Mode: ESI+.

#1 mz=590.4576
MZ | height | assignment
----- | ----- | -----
59.061 | 365 | 
60.082 | 41 | C3H10N+
86.097 | 207 | C5H12N+
88.113 | 46 | C5H14N+
102.128 | 63 | C6H16N+
104.108 | 999 | C5H14NO+
125.000 | 48 | C2H6O4P+
184.074 | 222 | 
569.591 | 43 | 
590.458 | 345 | C32H65NO6P+ (precursor)
Assignment: Composition C32H65NO6P+; not identified further. Likely class: Glycerophospholipids. RT 7.6 min.

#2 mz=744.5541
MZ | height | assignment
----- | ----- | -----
73.029 | 217 | C3H5O2+
86.097 | 401 | C5H12N+
91.932 | 345 | 
139.016 | 296 | C3H8O4P+
184.074 | 349 | 
198.089 | 999 | C6H17NO4P+
235.241 | 58 | 
568.532 | 94 | C35H70NO4+
708.082 | 74 | 
744.547 | 206 | 
Assignment: Ion C41H79NO8P+, likely [M+H]+ of C41H78NO8P; structure open. RT 11.0 min.

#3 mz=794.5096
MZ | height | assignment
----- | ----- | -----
86.097 | 283 | C5H12N+
91.933 | 59 | 
125.000 | 115 | 
184.074 | 999 | 
185.077 | 66 | 
794.515 | 126 | C42H78KNO8P+ (precursor)
Assignment: [M+K]+ of PC 34:3, C42H78NO8P. This ion alone may not settle the call. RT 11.5 min.

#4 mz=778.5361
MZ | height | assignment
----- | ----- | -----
67.055 | 99 | C5H7+
69.071 | 45 | C5H9+
71.074 | 70 | 
71.086 | 58 | C5H11+
79.055 | 55 | C6H7+
81.071 | 99 | C6H9+
83.086 | 41 | C6H11+
85.102 | 40 | C6H13+
86.097 | 484 | C5H12N+
91.930 | 40 | 
93.071 | 61 | C7H9+
95.086 | 105 | C7H11+
107.086 | 44 | C8H11+
109.102 | 47 | C8H13+
121.102 | 52 | C9H13+
146.982 | 999 | C2H5NaO4P+
184.074 | 109 | 
573.492 | 77 | 
595.471 | 202 | 
596.477 | 50 | 
719.466 | 212 | C39H69NaO8P+
720.468 | 51 | 
778.536 | 616 | C42H78NNaO8P+ (precursor)
Assignment: Composition C42H78NNaO8P+; not identified further. Likely class: Glycerophospholipids. RT 11.6 min.

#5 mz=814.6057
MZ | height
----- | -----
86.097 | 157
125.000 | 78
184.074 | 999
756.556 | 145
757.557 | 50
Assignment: No confident match or formula. RT 11.6 min.

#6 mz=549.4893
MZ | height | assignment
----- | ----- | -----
55.055 | 90 | C4H7+
57.071 | 211 | C4H9+
61.055 | 43 | 
67.055 | 201 | C5H7+
69.071 | 266 | C5H9+
71.086 | 251 | C5H11+
79.055 | 47 | C6H7+
81.071 | 297 | C6H9+
83.086 | 218 | C6H11+
85.102 | 122 | C6H13+
88.113 | 178 | 
91.931 | 34 | 
93.071 | 80 | C7H9+
95.086 | 359 | C7H11+
97.102 | 135 | C7H13+
102.128 | 248 | 
107.086 | 48 | C8H11+
109.102 | 145 | C8H13+
111.118 | 42 | C8H15+
121.102 | 111 | C9H13+
123.117 | 61 | C9H15+
135.117 | 69 | C10H15+
137.133 | 35 | C10H17+
149.133 | 34 | C11H17+
211.206 | 24 | C14H27O+
298.348 | 28 | 
549.489 | 999 | C35H65O4+ (precursor)
Assignment: Composition C35H65O4+; not identified further. Likely class: Glycerolipids. RT 13.4 min.

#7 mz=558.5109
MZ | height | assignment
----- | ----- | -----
57.034 | 60 | C3H5O+
57.071 | 385 | C4H9+
67.055 | 121 | C5H7+
69.071 | 127 | C5H9+
71.086 | 457 | C5H11+
81.071 | 191 | C6H9+
83.086 | 164 | C6H11+
85.102 | 270 | C6H13+
95.086 | 332 | C7H11+
97.102 | 89 | C7H13+
109.102 | 191 | C8H13+
111.117 | 68 | C8H15+
123.117 | 74 | C9H15+
211.206 | 61 | C14H27O+
285.243 | 981 | C17H33O3+
286.245 | 116 | 
313.274 | 999 | C19H37O3+
314.277 | 155 | 
523.473 | 913 | C33H63O4+
524.476 | 231 | 
Assignment: [M+NH4]+ of DG 14:0_16:0, C33H64O5 (rule-based lipid annotation). RT 13.4 min.

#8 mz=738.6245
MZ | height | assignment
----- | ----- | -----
57.071 | 60 | C4H9+
59.061 | 391 | 
60.082 | 44 | 
67.055 | 83 | C5H7+
69.071 | 56 | C5H9+
74.097 | 185 | C4H12N+
81.071 | 177 | C6H9+
82.066 | 76 | C5H8N+
83.086 | 55 | C6H11+
86.097 | 49 | 
88.113 | 63 | C5H14N+
91.932 | 49 | 
93.070 | 47 | C7H9+
95.086 | 85 | C7H11+
102.128 | 407 | C6H16N+
144.103 | 45 | C7H14NO2+
149.096 | 49 | C10H13O+
163.112 | 68 | C11H15O+
165.093 | 47 | C10H13O2+
184.074 | 264 | 
236.150 | 268 | C10H22NO5+
236.238 | 999 | C16H30N+
254.248 | 48 | C16H32NO+
264.269 | 974 | C18H34N+
265.273 | 71 | 
371.989 | 50 | 
500.395 | 64 | C28H54NO6+
558.562 | 89 | C38H72NO+
632.559 | 47 | 
707.416 | 261 | 
738.630 | 707 | C44H84NO7+ (precursor)
Assignment: Level 3: DGTS 34:1 | C44H83NO7 | [M+H]+. RT 13.6 min.

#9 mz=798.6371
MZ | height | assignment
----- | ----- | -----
86.097 | 174 | C5H12N+
125.000 | 105 | C2H6O4P+
184.074 | 999 | 
798.639 | 50 | C46H89NO7P+ (precursor)
Assignment: [M+H]+ of PC O-38:3, C46H88NO7P (rule-based lipid annotation). RT 13.7 min.

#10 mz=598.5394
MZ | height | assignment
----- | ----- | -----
55.055 | 55 | C4H7+
57.034 | 66 | C3H5O+
57.071 | 299 | C4H9+
59.061 | 497 | 
67.055 | 166 | C5H7+
69.071 | 269 | C5H9+
71.086 | 318 | C5H11+
73.029 | 207 | C3H5O2+
81.070 | 338 | C6H9+
83.086 | 246 | C6H11+
85.102 | 226 | C6H13+
88.113 | 999 | 
89.060 | 76 | 
89.116 | 46 | 
91.928 | 68 | 
91.934 | 66 | 
93.070 | 72 | C7H9+
95.086 | 442 | C7H11+
97.102 | 205 | C7H13+
102.128 | 299 | 
109.102 | 223 | C8H13+
111.117 | 41 | C8H15+
121.102 | 141 | C9H13+
123.117 | 50 | C9H15+
135.117 | 69 | C10H15+
299.259 | 587 | C18H35O3+
311.257 | 51 | 
313.274 | 480 | C19H37O3+
325.273 | 349 | C20H37O3+
326.279 | 48 | 
327.292 | 72 | C20H39O3+
339.291 | 409 | C21H39O3+
563.504 | 785 | C36H67O4+
564.507 | 246 | 
Assignment: Composition C36H72NO5+; not identified further. RT 13.8 min.

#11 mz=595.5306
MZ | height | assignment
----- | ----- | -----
55.055 | 92 | C4H7+
57.034 | 69 | C3H5O+
57.071 | 289 | C4H9+
59.061 | 56 | 
67.055 | 228 | C5H7+
69.071 | 303 | C5H9+
71.086 | 332 | C5H11+
79.055 | 63 | C6H7+
81.071 | 366 | C6H9+
83.086 | 334 | C6H11+
85.102 | 221 | C6H13+
93.071 | 96 | C7H9+
95.086 | 443 | C7H11+
97.065 | 41 | C6H9O+
97.102 | 208 | C7H13+
107.086 | 63 | C8H11+
109.102 | 216 | C8H13+
111.117 | 58 | C8H15+
121.102 | 123 | C9H13+
123.117 | 76 | C9H15+
135.117 | 103 | C10H15+
149.133 | 45 | C11H17+
239.237 | 71 | C16H31O+
265.253 | 60 | C18H33O+
313.274 | 658 | C19H37O3+
314.278 | 92 | 
339.290 | 485 | C21H39O3+
340.294 | 69 | 
577.521 | 999 | C37H69O4+
578.524 | 261 | 
595.529 | 53 | C37H71O5+ (precursor)
Assignment: Ion C37H71O5+, likely [M+H]+ of C37H70O5; structure open. Likely class: Glycerolipids. RT 14.0 min.

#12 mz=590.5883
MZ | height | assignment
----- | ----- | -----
59.061 | 49 | 
67.055 | 43 | C5H7+
69.071 | 64 | C5H9+
81.071 | 76 | C6H9+
82.066 | 207 | C5H8N+
93.070 | 50 | C7H9+
95.086 | 60 | C7H11+
224.237 | 81 | C15H30N+
236.238 | 999 | C16H30N+
237.241 | 111 | 
238.253 | 77 | C16H32N+
250.253 | 932 | C17H32N+
251.257 | 88 | 
254.248 | 78 | C16H32NO+
264.269 | 307 | C18H34N+
268.264 | 93 | C17H34NO+
572.580 | 81 | C39H74NO+
590.589 | 435 | C39H76NO2+ (precursor)
Assignment: Composition C39H76NO2+; not identified further. Likely class: Sphingolipids. RT 14.4 min.

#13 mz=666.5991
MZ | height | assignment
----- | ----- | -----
55.055 | 172 | C4H7+
57.034 | 88 | C3H5O+
57.071 | 149 | C4H9+
59.061 | 224 | 
60.045 | 63 | 
67.055 | 293 | C5H7+
69.071 | 518 | C5H9+
71.086 | 151 | C5H11+
79.055 | 88 | C6H7+
81.071 | 488 | C6H9+
83.086 | 450 | C6H11+
85.102 | 105 | C6H13+
88.113 | 69 | 
91.934 | 94 | 
93.071 | 141 | C7H9+
95.086 | 539 | C7H11+
97.102 | 334 | C7H13+
102.128 | 67 | 
107.086 | 122 | C8H11+
109.102 | 227 | C8H13+
111.117 | 143 | C8H15+
121.102 | 194 | C9H13+
123.117 | 115 | C9H15+
135.118 | 170 | C10H15+
149.133 | 89 | C11H17+
264.269 | 64 | C18H34N+
280.264 | 65 | C18H34NO+
293.285 | 70 | C20H37O+
298.275 | 101 | C18H36NO2+
316.285 | 63 | C18H38NO3+
339.290 | 999 | C21H39O3+
340.294 | 153 | 
367.321 | 893 | C23H43O3+
368.325 | 147 | 
631.567 | 884 | C41H75O4+
632.570 | 265 | 
Assignment: Ion C41H80NO5+, likely [M+NH4]+ of C41H76O5; structure open. RT 14.5 min.

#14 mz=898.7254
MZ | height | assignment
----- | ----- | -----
67.055 | 823 | C5H7+
69.071 | 498 | C5H9+
71.086 | 345 | C5H11+
79.055 | 223 | C6H7+
81.071 | 999 | C6H9+
83.086 | 444 | C6H11+
85.102 | 230 | C6H13+
88.113 | 237 | C5H14N+
93.071 | 332 | C7H9+
95.086 | 969 | C7H11+
97.102 | 279 | C7H13+
102.128 | 139 | C6H16N+
107.086 | 230 | C8H11+
109.102 | 624 | C8H13+
119.086 | 175 | C9H11+
121.102 | 215 | C9H13+
123.117 | 301 | C9H15+
133.101 | 158 | C10H13+
135.117 | 234 | C10H15+
147.117 | 155 | C11H15+
161.133 | 164 | C12H17+
184.074 | 590 | 
285.243 | 173 | C17H33O3+
313.274 | 363 | C19H37O3+
337.273 | 161 | 
547.474 | 232 | C35H63O4+
549.492 | 563 | C35H65O4+
550.492 | 154 | 
575.504 | 332 | C37H67O4+
601.461 | 320 | C34H66O6P+
625.459 | 627 | 
626.463 | 136 | 
627.474 | 179 | 
653.490 | 310 | 
863.687 | 206 | 
864.688 | 144 | C51H95NO7P+
Assignment: Fragments are those of a phosphatidylcholine. Mass fits PC 44:2, C52H100NO8P, as [M+H]+. RT 14.8 min.

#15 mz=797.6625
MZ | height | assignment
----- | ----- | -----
57.071 | 81 | C4H9+
59.061 | 137 | 
67.055 | 107 | C5H7+
69.071 | 119 | C5H9+
71.086 | 105 | C5H11+
79.055 | 33 | C6H7+
81.071 | 219 | C6H9+
83.086 | 101 | C6H11+
85.102 | 66 | C6H13+
91.930 | 122 | 
93.070 | 65 | C7H9+
95.086 | 309 | C7H11+
97.102 | 69 | C7H13+
105.070 | 34 | C8H9+
107.086 | 81 | C8H11+
109.102 | 156 | C8H13+
111.117 | 59 | C8H15+
121.102 | 76 | C9H13+
123.117 | 93 | C9H15+
131.086 | 35 | C10H11+
133.102 | 34 | C10H13+
135.117 | 71 | C10H15+
145.102 | 31 | C11H13+
147.117 | 84 | C11H15+
159.117 | 123 | C12H15+
161.133 | 69 | C12H17+
173.133 | 65 | C13H17+
184.074 | 86 | 
195.095 | 56 | 
279.232 | 118 | 
367.337 | 282 | 
369.352 | 154 | 
399.363 | 277 | 
403.314 | 303 | 
435.341 | 58 | 
797.664 | 999 | C49H90NaO6+ (precursor)
Assignment: Best ion formula, uncertain: C49H90NaO6+. RT 15.8 min.

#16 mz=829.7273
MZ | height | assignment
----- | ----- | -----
67.055 | 521 | C5H7+
69.071 | 414 | C5H9+
71.086 | 431 | C5H11+
79.055 | 146 | C6H7+
81.071 | 857 | C6H9+
83.086 | 478 | C6H11+
85.102 | 224 | C6H13+
91.055 | 51 | C7H7+
93.070 | 126 | C7H9+
95.086 | 999 | C7H11+
97.102 | 238 | C7H13+
105.070 | 72 | C8H9+
107.086 | 175 | C8H11+
109.102 | 472 | C8H13+
111.117 | 65 | C8H15+
119.086 | 109 | C9H11+
121.102 | 177 | C9H13+
123.117 | 216 | C9H15+
133.102 | 108 | C10H13+
135.117 | 147 | C10H15+
137.133 | 64 | C10H17+
147.117 | 50 | C11H15+
149.133 | 65 | C11H17+
159.118 | 61 | C12H15+
161.133 | 60 | C12H17+
184.074 | 283 | 
279.234 | 72 | C18H31O2+
285.241 | 116 | 
313.275 | 138 | C19H37O3+
367.336 | 48 | C27H43+
499.449 | 50 | 
549.488 | 157 | C35H65O4+
573.489 | 435 | C37H65O4+
575.509 | 105 | C37H67O4+
601.519 | 174 | C39H69O4+
829.729 | 697 | C53H97O6+ (precursor)
Assignment: Best ion formula, uncertain: C53H97O6+. RT 16.2 min.

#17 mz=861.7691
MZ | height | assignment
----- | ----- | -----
67.055 | 675 | C5H7+
69.071 | 597 | C5H9+
71.086 | 216 | C5H11+
79.055 | 180 | C6H7+
81.071 | 962 | C6H9+
82.074 | 84 | 
83.086 | 491 | C6H11+
85.102 | 134 | C6H13+
91.929 | 117 | 
93.071 | 258 | C7H9+
95.086 | 999 | C7H11+
96.089 | 105 | 
97.102 | 362 | C7H13+
107.086 | 182 | C8H11+
109.102 | 496 | C8H13+
110.105 | 76 | 
111.117 | 105 | C8H15+
121.102 | 286 | C9H13+
123.117 | 221 | C9H15+
135.117 | 272 | C10H15+
149.133 | 94 | C11H17+
263.238 | 112 | C18H31O+
265.253 | 83 | C18H33O+
561.489 | 537 | 
562.492 | 440 | 
563.504 | 614 | 
564.509 | 386 | 
573.489 | 187 | 
574.493 | 115 | 
575.504 | 368 | 
576.508 | 213 | 
587.502 | 98 | C33H67N2O6+
589.520 | 379 | 
590.523 | 310 | 
601.521 | 289 | 
602.525 | 216 | 
Assignment: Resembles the [M+NH4]+ spectrum of TG 49:3 (m/z 832.7389); the precursor differs by +CH3N. Formula C53H97NO6, [M+NH4]+. The link is tentative. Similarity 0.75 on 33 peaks. RT 16.3 min.

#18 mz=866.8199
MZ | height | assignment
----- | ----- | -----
67.055 | 135 | C5H7+
69.071 | 119 | C5H9+
71.086 | 86 | C5H11+
74.097 | 52 | 
81.071 | 167 | C6H9+
83.086 | 107 | C6H11+
85.102 | 90 | C6H13+
86.097 | 58 | 
88.113 | 999 | 
91.931 | 166 | 
95.086 | 211 | C7H11+
97.102 | 72 | C7H13+
109.102 | 89 | C8H13+
184.074 | 203 | 
565.514 | 100 | 
566.518 | 92 | C35H68NO4+
Assignment: Composition C54H108NO6+; not identified further. Likely class: Glycerolipids. RT 16.6 min.

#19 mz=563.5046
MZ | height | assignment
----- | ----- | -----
55.055 | 61 | C4H7+
57.071 | 202 | C4H9+
67.055 | 212 | C5H7+
69.071 | 230 | C5H9+
70.074 | 14 | 
71.086 | 208 | C5H11+
72.966 | 14 | 
79.055 | 66 | C6H7+
81.071 | 293 | C6H9+
83.086 | 175 | C6H11+
85.066 | 16 | C5H9O+
85.102 | 116 | C6H13+
85.106 | 15 | 
88.113 | 83 | 
89.061 | 17 | 
91.932 | 139 | 
93.070 | 31 | C7H9+
95.086 | 318 | C7H11+
97.102 | 138 | C7H13+
98.106 | 14 | 
102.128 | 203 | 
103.132 | 22 | 
107.086 | 59 | C8H11+
109.102 | 166 | C8H13+
111.118 | 28 | C8H15+
116.144 | 13 | 
121.102 | 71 | C9H13+
123.117 | 32 | C9H15+
135.117 | 36 | C10H15+
149.133 | 16 | C11H17+
260.960 | 14 | 
563.505 | 999 | C36H67O4+ (precursor)
Assignment: Ion C36H67O4+, likely [M+H-H2O]+ of C36H68O5; structure open. Likely class: Glycerolipids. RT 16.7 min.

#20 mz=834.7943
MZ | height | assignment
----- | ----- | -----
67.055 | 64 | C5H7+
69.071 | 140 | C5H9+
71.086 | 999 | C5H11+
81.071 | 197 | C6H9+
83.086 | 71 | C6H11+
85.102 | 527 | C6H13+
86.097 | 61 | 
95.086 | 162 | C7H11+
97.102 | 61 | C7H13+
99.118 | 42 | C7H15+
109.102 | 83 | C8H13+
184.074 | 246 | 
537.526 | 858 | C35H69O3+
538.530 | 103 | 
561.525 | 759 | C37H69O3+
562.528 | 160 | 
563.543 | 76 | C37H71O3+
575.503 | 246 | 
Assignment: Composition C53H104NO5+; not identified further. Likely class: Glycerolipids. RT 17.0 min.

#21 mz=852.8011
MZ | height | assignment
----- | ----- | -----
67.055 | 116 | C5H7+
67.065 | 52 | 
69.071 | 74 | C5H9+
71.086 | 501 | C5H11+
81.071 | 330 | C6H9+
83.086 | 160 | C6H11+
85.102 | 362 | C6H13+
86.097 | 131 | C5H12N+
88.113 | 79 | C5H14N+
90.977 | 135 | 
91.932 | 572 | 
95.086 | 482 | C7H11+
104.993 | 102 | 
109.101 | 266 | C8H13+
158.965 | 135 | 
184.073 | 616 | 
207.103 | 60 | C12H15O3+
226.953 | 139 | 
262.827 | 75 | 
449.821 | 77 | 
484.495 | 82 | 
551.504 | 508 | C35H67O4+
552.507 | 105 | 
578.524 | 88 | 
579.537 | 999 | C37H71O4+
580.539 | 270 | 
592.738 | 78 | 
778.335 | 67 | 
846.888 | 72 | 
Assignment: Precursor ion composition C53H106NO6+; no structure assigned. RT 17.5 min.

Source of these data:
Species: Homo sapiens
Acquired on: Q-Exactive
Preparation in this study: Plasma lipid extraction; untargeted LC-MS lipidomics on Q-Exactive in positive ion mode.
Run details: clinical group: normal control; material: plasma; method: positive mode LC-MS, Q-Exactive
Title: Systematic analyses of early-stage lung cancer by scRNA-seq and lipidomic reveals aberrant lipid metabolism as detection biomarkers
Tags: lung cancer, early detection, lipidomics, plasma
